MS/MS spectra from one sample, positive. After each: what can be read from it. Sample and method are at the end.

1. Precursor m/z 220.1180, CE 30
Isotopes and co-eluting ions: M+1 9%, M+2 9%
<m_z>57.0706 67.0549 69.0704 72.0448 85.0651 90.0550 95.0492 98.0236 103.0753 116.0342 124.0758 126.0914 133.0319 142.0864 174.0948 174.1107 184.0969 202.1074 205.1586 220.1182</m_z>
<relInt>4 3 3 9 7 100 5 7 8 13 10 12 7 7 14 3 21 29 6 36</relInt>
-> C9H17NO5, seen as [M+H]+. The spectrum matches pantothenic acid, CC(C)(CO)C(O)C(=O)NCCC(=O)O (MSI level 2). (Organooxygen compounds). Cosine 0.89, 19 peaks. tR 2.0 min.

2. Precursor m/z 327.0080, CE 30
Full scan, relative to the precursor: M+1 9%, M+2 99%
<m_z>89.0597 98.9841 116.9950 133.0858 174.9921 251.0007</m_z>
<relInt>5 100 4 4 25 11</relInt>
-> Ion formula probably C9H19Cl3O4P+. Confidence 0.80. tR 2.0 min.
Candidates for C9H18Cl3O4P [M+H]+, with the chance of each: Tris(2-chloropropyl) phosphate, CC(Cl)COP(=O)(OCC(C)Cl)OCC(C)Cl: 19%; Tris(1-chloro-2-propyl)phosphate, CC(CCl)OP(=O)(OC(C)CCl)OC(C)CCl: 17%; bis(1-chloropropan-2-yl) 2-chloropropyl phosphate, CC(Cl)COP(=O)(OC(C)CCl)OC(C)CCl: 6%; 1-chloropropan-2-yl bis(2-chloropropyl) phosphate, CC(Cl)COP(=O)(OCC(C)Cl)OC(C)CCl: 4%; Tris(3-chloropropyl) phosphate, O=P(OCCCCl)(OCCCCl)OCCCCl: 4%; none of these: 50%

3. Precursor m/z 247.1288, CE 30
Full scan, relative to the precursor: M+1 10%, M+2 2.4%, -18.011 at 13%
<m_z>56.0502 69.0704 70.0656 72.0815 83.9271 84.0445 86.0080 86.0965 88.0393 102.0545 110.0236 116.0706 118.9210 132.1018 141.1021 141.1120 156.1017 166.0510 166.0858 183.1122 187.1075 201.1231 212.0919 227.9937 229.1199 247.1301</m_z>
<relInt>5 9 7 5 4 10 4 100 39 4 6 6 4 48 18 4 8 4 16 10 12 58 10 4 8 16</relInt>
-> Level 3: C10H18N2O5 | [M+H]+ | aspartylleucine or isomer | C(=O)(O)CC(N)C(=O)NC(CC(C)C)C(=O)O. Compound class: Organic acids and derivatives > Carboxylic acids and derivatives. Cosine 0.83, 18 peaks. tR 1.8 min.

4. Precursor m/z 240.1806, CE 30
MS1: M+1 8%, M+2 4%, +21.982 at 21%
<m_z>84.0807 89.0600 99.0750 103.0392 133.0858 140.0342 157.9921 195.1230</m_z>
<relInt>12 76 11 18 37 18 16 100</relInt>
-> C10H26NO5+; most likely C10H22O5 as [M+NH4]+. No structure assigned. Likely class: Organooxygen compounds. Confidence 0.95. tR 1.9 min.
Candidates for C10H22O5 [M+NH4]+, with the chance of each: 3,6,9,12-Tetraoxatetradecan-1-ol, CCOCCOCCOCCOCCO: 51%; none of these: 49%

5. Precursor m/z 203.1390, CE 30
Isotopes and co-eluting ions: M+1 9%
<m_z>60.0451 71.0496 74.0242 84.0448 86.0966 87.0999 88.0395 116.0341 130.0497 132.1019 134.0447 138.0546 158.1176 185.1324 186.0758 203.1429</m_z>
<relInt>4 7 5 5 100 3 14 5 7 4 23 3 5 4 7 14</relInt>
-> Main product ions: 158.1176 C8H16NO2+, 130.0497 C5H8NO3+, 116.0341 C4H6NO3+, 88.0395 C3H6NO2+, 86.0966 C5H12N+, 71.0496 C4H7O+. C9H19N2O3+; most likely C9H18N2O3 as [M+H]+. No structure assigned. Likely class: Carboxylic acids and derivatives. Confidence 0.92. tR 1.9 min.

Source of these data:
Instrument: Thermo Scientific Q Exactive Plus
Accession: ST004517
